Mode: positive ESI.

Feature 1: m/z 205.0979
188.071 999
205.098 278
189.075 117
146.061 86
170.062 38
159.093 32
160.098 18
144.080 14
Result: Composition C11H13N2O2+; not identified further. Retention 46 s.
Annotated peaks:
205.098 precursor
188.071 C11H10NO2+
146.061 C9H8NO+

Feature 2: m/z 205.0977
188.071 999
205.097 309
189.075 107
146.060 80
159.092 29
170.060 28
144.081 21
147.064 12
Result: Composition C11H13N2O2+; not identified further. Retention 81 s.
Annotated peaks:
205.097 precursor
188.071 C11H10NO2+
146.060 C9H8NO+

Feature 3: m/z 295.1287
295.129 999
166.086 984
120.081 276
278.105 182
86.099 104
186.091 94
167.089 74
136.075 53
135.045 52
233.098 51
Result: Formula C14H18N2O5, ion [M+H]+. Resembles Glutamylphenylalanine (O=C(O)C(N)CCC(=O)NC(Cc1ccccc1)C(=O)O) but not peak for peak; possibly an isomer. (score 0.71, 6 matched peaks). Retention 113 s.
Annotated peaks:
295.129 precursor
186.091 C12H12NO+
166.086 C9H12NO2+
120.081 C8H10N+

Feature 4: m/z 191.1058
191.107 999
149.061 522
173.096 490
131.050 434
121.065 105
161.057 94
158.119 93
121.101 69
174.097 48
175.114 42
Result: Composition C12H15O2+; not identified further. Possibly formed in the source. Retention 154 s.
Annotated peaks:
191.107 precursor
173.096 C12H13O+
149.061 C9H9O2+
131.050 C9H7O+
121.101 C9H13+
121.065 C8H9O+

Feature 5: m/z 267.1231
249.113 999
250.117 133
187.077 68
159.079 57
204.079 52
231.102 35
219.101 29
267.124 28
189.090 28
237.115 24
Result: Ion C14H19O5+, likely [M+H]+ of C14H18O5; structure open. Retention 164 s.
Annotated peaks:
267.124 precursor
249.113 C14H17O4+
159.079 C11H11O+

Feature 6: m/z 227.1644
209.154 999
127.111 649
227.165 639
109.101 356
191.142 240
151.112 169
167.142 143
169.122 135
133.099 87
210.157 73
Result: Composition C13H23O3+; not identified further. Retention 177 s.
Annotated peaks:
227.165 precursor
209.154 C13H21O2+
191.142 C13H19O+
169.122 C10H17O2+
167.142 C11H19O+
151.112 C10H15O+
127.111 C8H15O+
109.101 C8H13+

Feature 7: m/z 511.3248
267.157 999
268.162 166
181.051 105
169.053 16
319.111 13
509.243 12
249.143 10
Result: Composition C26H48NaO8+; not identified further. Retention 180 s.

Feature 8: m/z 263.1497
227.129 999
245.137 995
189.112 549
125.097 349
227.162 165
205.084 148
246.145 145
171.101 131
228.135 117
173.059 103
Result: Ion C12H23O6+, likely [M+H]+ of C12H22O6; structure open. Retention 180 s.
Annotated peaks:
245.137 C12H21O5+
227.129 C12H19O4+
189.112 C9H17O4+
171.101 C9H15O3+
125.097 C8H13O+

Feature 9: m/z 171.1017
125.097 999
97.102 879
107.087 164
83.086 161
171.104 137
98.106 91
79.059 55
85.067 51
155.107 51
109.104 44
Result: Composition C9H15O3+; not identified further. Retention 187 s.
Possible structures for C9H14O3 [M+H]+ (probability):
3-butyl-3-methyloxolane-2,5-dione, CCCCC1(C)CC(=O)OC1=O: 5%
3,3,4,4-tetramethyloxane-2,6-dione, CC1(C)CC(=O)OC(=O)C1(C)C: 5%
3-methyl-3-propyloxane-2,6-dione, CCCC1(C)CCC(=O)OC1=O: 3%
other: 87%
Annotated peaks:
125.097 C8H13O+
97.102 C7H13+
83.086 C6H11+

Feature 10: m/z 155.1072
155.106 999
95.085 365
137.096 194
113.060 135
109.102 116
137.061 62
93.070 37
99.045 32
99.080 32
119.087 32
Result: Ion C9H15O2+, likely [M+H]+ of C9H14O2; structure open. Retention 215 s.
Possible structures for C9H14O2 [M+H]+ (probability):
5-pent-1-enyloxolan-2-one, CCCC=CC1CCC(=O)O1: 13%
5-(3-methylbut-1-enyl)oxolan-2-one, CC(C)C=CC1CCC(=O)O1: 4%
other: 83%
Annotated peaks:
155.106 precursor
137.096 C9H13O+
113.060 C6H9O2+
99.080 C6H11O+
99.045 C5H7O2+
95.085 C7H11+
93.070 C7H9+

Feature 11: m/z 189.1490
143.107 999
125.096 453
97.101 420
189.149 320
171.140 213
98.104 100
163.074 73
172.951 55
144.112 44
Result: Ion C10H21O3+, likely [M+H]+ of C10H20O3; structure open. Retention 239 s.
Possible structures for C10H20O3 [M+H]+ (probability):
ethyl 8-hydroxyoctanoate, CCOC(=O)CCCCCCCO: 44%
r-ethyl-3-hydroxyoctanoate, CCCCCC(O)CC(=O)OCC: 3%
other: 53%
Annotated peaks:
189.149 precursor
143.107 C8H15O2+
125.096 C8H13O+
97.101 C7H13+

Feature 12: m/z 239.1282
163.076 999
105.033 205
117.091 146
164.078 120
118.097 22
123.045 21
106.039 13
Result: Ion C13H19O4+, likely [M+H]+ of C13H18O4; structure open. Retention 248 s.
Possible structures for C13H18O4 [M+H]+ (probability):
1-(2-hydroxypropoxy)propan-2-yl benzoate, CC(O)COCC(C)OC(=O)c1ccccc1: 30%
3-(3-hydroxypropoxy)propyl benzoate, O=C(OCCCOCCCO)c1ccccc1: 12%
2-(2-hydroxypropoxy)propyl benzoate, CC(O)COC(C)COC(=O)c1ccccc1: 6%
1-(1-hydroxypropan-2-yloxy)propan-2-yl benzoate, CC(CO)OCC(C)OC(=O)c1ccccc1: 6%
2-(1-hydroxypropan-2-yloxy)propyl benzoate, CC(CO)OC(C)COC(=O)c1ccccc1: 3%
other: 43%
Annotated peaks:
163.076 C10H11O2+
117.091 C6H13O2+
105.033 C7H5O+

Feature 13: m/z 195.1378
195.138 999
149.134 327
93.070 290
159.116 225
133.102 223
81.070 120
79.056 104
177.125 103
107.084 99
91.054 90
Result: Composition C12H19O2+; not identified further. Retention 249 s.
Annotated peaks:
195.138 precursor
159.116 C12H15+
149.134 C11H17+
133.102 C10H13+
93.070 C7H9+
91.054 C7H7+
81.070 C6H9+

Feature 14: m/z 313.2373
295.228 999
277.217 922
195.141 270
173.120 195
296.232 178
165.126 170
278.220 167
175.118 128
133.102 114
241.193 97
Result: Composition C18H33O4+; not identified further. Retention 250 s.
Annotated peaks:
295.228 C18H31O3+
277.217 C18H29O2+
241.193 C18H25+
165.126 C11H17O+
133.102 C10H13+

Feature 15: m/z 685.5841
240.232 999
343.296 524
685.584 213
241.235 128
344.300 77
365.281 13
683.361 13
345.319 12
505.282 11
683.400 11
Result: Composition C38H77N4O6+; not identified further. Retention 279 s.
Annotated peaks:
685.584 precursor
240.232 C15H30NO+

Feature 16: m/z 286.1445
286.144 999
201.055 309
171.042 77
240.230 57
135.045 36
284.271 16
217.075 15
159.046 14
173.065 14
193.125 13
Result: Composition C17H20NO3+; not identified further. Class: Benzodioxoles. Retention 298 s.
Annotated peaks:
286.144 precursor
201.055 C12H9O3+
135.045 C8H7O2+

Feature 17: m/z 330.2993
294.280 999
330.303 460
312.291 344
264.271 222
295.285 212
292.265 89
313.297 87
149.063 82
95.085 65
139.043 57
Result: Ion C19H40NO3+, likely [M+H]+ of C19H39NO3; structure open. Retention 306 s.
Annotated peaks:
330.303 precursor
312.291 C19H38NO2+
294.280 C19H36NO+
95.085 C7H11+

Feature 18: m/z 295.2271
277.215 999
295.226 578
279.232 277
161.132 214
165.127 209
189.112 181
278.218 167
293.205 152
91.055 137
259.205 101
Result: Composition C18H31O3+; not identified further. Retention 318 s.
Annotated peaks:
295.226 precursor
277.215 C18H29O2+
259.205 C18H27O+
165.127 C11H17O+
161.132 C12H17+
91.055 C7H7+

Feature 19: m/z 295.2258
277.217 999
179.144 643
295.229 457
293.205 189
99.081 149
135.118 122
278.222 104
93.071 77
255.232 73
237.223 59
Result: Ion C18H31O3+, likely [M+H]+ of C18H30O3; structure open. Retention 365 s.
Annotated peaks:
295.229 precursor
277.217 C18H29O2+
237.223 C16H29O+
179.144 C12H19O+
135.118 C10H15+
99.081 C6H11O+

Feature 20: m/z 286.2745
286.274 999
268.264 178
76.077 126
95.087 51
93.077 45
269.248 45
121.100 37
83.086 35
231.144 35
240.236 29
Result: Ion C17H36NO2+, likely [M+H]+ of C17H35NO2; structure open. Retention 379 s.
Possible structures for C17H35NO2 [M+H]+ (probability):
N-(2-hydroxypropyl)tetradecanamide, CCCCCCCCCCCCCC(=O)NCC(C)O: 46%
other: 54%
Annotated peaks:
286.274 precursor
269.248 C17H33O2+
268.264 C17H34NO+
121.100 C9H13+
95.087 C7H11+
83.086 C6H11+
76.077 C3H10NO+

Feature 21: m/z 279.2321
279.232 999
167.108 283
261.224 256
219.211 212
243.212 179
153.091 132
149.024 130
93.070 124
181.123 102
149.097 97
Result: Composition C18H31O2+; not identified further. Retention 382 s.
Annotated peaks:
279.232 precursor
243.212 C18H27+
219.211 C16H27+
181.123 C11H17O2+
167.108 C10H15O2+
153.091 C9H13O2+
149.097 C10H13O+
93.070 C7H9+

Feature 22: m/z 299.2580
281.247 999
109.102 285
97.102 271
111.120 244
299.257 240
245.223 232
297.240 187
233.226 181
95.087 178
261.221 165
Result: Composition C18H35O3+; not identified further. Retention 393 s.
Possible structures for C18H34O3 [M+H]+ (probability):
FA 18:1+1O, CCCCCCCCC1OC1CCCCCCCC(=O)O: 25%
12-Oxooctadecanoic acid, CCCCCCC(=O)CCCCCCCCCCC(=O)O: 4%
10-Oxooctadecanoic acid, CCCCCCCCC(=O)CCCCCCCCC(=O)O: 4%
other: 67%
Annotated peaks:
299.257 precursor
281.247 C18H33O2+
233.226 C17H29+
109.102 C8H13+
97.102 C7H13+

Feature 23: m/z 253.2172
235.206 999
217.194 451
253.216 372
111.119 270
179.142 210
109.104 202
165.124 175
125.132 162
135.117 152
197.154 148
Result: Composition C16H29O2+; not identified further. Retention 407 s.
Annotated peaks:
253.216 precursor
235.206 C16H27O+
217.194 C16H25+
197.154 C12H21O2+
179.142 C12H19O+
135.117 C10H15+
125.132 C9H17+

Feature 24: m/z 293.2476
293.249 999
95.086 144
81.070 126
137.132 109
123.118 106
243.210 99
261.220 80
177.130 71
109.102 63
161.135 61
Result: Composition C19H33O2+; not identified further. Retention 413 s.
Annotated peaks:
293.249 precursor
261.220 C18H29O+
243.210 C18H27+
137.132 C10H17+
123.118 C9H15+
109.102 C8H13+
95.086 C7H11+
81.070 C6H9+

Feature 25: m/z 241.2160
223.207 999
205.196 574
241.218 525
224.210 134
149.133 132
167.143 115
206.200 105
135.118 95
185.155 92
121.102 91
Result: Ion C15H29O2+, likely [M+H]+ of C15H28O2; structure open. Retention 415 s.
Annotated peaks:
241.218 precursor
223.207 C15H27O+
205.196 C15H25+
185.155 C11H21O2+
167.143 C11H19O+
121.102 C9H13+

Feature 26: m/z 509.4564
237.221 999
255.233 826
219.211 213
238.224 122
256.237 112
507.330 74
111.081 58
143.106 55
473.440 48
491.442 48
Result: Composition C32H61O4+; not identified further. Retention 433 s.
Annotated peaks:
491.442 C32H59O3+
255.233 C16H31O2+
237.221 C16H29O+
219.211 C16H27+
143.106 C8H15O2+
111.081 C7H11O+

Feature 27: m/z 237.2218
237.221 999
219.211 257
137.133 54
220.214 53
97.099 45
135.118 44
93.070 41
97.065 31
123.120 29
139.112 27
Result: Composition C16H29O+; not identified further. Possibly formed in the source. Retention 435 s.
Annotated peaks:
237.221 precursor
219.211 C16H27+
139.112 C9H15O+
137.133 C10H17+
135.118 C10H15+
97.065 C6H9O+
93.070 C7H9+

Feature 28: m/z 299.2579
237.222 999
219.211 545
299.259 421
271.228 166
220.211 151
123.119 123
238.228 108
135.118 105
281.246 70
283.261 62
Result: Composition C18H35O3+; not identified further. Retention 437 s.
Annotated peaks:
299.259 precursor
281.246 C18H33O2+
271.228 C16H31O3+
237.222 C16H29O+
219.211 C16H27+
135.118 C10H15+

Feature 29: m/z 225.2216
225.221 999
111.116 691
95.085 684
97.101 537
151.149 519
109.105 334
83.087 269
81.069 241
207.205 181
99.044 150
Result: Composition C15H29O+; not identified further. Retention 438 s.
Possible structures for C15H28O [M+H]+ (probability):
3S,7,11-Trimethyl-6E,10-dodecadien-1-ol, CC(C)=CCCC(C)=CCCC(C)CCO: 5%
2-[(3R,10S)-6,10-dimethylspiro[4.5]decan-3-yl]propan-2-ol, CC1CCCC(C)C12CCC(C(C)(C)O)C2: 4%
2,5-dimethyl-1-(3-methylcyclohexyl)cyclohexan-1-ol, CC1CCCC(C2(O)CC(C)CCC2C)C1: 3%
other: 88%
Annotated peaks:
225.221 precursor
151.149 C11H19+
111.116 C8H15+
97.101 C7H13+
95.085 C7H11+
81.069 C6H9+

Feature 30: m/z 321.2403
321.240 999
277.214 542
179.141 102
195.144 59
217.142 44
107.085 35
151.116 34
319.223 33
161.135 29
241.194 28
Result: Composition C18H34NaO3+; not identified further. Another ion of the same compound would help confirm this. Retention 439 s.
Annotated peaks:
321.240 precursor
179.141 C10H20NaO+
107.085 C8H11+

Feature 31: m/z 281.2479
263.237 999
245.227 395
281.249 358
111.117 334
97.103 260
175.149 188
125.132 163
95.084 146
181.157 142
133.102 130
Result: Ion C18H33O2+, likely [M+H]+ of C18H32O2; structure open. Retention 444 s.
Annotated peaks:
281.249 precursor
263.237 C18H31O+
245.227 C18H29+
181.157 C12H21O+
133.102 C10H13+
125.132 C9H17+
111.117 C8H15+

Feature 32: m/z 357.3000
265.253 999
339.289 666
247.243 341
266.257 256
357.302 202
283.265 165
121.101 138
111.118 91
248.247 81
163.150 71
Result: Tentative: MG 18:1 (C21H40O4, [M+H]+). Retention 444 s.
Annotated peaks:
357.302 precursor
339.289 C21H39O3+
283.265 C18H35O2+
265.253 C18H33O+
247.243 C18H31+
121.101 C9H13+
111.118 C8H15+

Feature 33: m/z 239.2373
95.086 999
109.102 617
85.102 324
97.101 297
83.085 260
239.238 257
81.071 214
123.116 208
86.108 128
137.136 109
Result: Composition C16H31O+; not identified further. Class: Fatty Acyls. Retention 459 s.
Annotated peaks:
239.238 precursor
123.116 C9H15+
97.101 C7H13+
95.086 C7H11+
85.102 C6H13+
83.085 C6H11+

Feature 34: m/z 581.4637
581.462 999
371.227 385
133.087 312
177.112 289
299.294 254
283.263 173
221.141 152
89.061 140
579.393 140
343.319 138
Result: Ion C31H65O9+, likely [M+H]+ of C31H64O9; structure open. Retention 460 s.
Possible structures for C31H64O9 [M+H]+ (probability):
CCCCCCCCCCCCCCCOCCOCCOCCOCCOCCOCCOCCOCCO: 28%
other: 72%
Annotated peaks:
581.462 precursor
371.227 C16H35O9+
343.319 C21H43O3+
299.294 C19H39O2+
283.263 C18H35O2+

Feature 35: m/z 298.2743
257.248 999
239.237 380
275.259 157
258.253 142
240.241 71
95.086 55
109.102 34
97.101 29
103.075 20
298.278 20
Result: Composition C18H36NO2+; not identified further. Retention 461 s.
Annotated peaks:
257.248 C16H33O2+
239.237 C16H31O+
95.086 C7H11+

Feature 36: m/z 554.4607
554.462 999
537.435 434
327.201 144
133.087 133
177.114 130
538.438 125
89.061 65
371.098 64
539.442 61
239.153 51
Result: Composition C29H64NO8+; not identified further. Retention 463 s.
Annotated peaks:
554.462 precursor
537.435 C29H61O8+
327.201 C14H31O8+

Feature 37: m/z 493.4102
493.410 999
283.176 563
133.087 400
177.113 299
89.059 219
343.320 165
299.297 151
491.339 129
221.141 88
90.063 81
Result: Ion C27H57O7+, likely [M+H]+ of C27H56O7; structure open. Retention 464 s.
Possible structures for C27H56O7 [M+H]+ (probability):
CCCCCCCCCCCCCCCOCCOCCOCCOCCOCCOCCO: 45%
CC(C)CCCC(C)CCCC(C)CCOCCOCCOCCOCCOCCOCCO: 4%
other: 51%
Annotated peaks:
493.410 precursor
343.320 C21H43O3+
283.176 C12H27O7+

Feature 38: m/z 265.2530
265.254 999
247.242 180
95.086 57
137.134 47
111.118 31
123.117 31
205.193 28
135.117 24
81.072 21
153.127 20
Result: Composition C18H33O+; not identified further. Retention 468 s.
Annotated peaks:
265.254 precursor
247.242 C18H31+
205.193 C15H25+
153.127 C10H17O+
135.117 C10H15+
123.117 C9H15+
111.118 C8H15+
95.086 C7H11+

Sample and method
Organism: Homo sapiens
MS platform: maXis
Preparation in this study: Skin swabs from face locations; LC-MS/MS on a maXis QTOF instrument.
Material: facial skin swab
Treatment: Colgate facial cleanser
Time: day 1, 0 hours after first use
Dataset: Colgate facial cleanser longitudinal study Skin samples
